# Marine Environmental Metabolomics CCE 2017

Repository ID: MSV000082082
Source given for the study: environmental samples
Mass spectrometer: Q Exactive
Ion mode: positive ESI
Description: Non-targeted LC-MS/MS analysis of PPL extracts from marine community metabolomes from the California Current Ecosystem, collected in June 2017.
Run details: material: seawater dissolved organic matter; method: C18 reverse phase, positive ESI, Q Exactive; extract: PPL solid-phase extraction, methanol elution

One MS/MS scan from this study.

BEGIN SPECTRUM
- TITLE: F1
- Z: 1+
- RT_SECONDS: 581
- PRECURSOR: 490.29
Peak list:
* 86.0966,16 = C5H12N+
* 104.1071,100 = C5H14NO+
* 146.9818,17 = C2H5NaO4P+
* 285.2420,11 = C17H33O3+
* 382.1635,15
* 418.1399,26
* 431.2176,75 = C19H37NaO7P+ (loss of C3H9N)
* 454.1171,28
* 490.2943,27 = precursor
END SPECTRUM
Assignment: C22H46NO7P, [M+Na]+: LPC 14:0 or an isomer (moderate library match). Branching and the place of the chain on the backbone are not determined. Compound class: lysophosphatidylcholine.
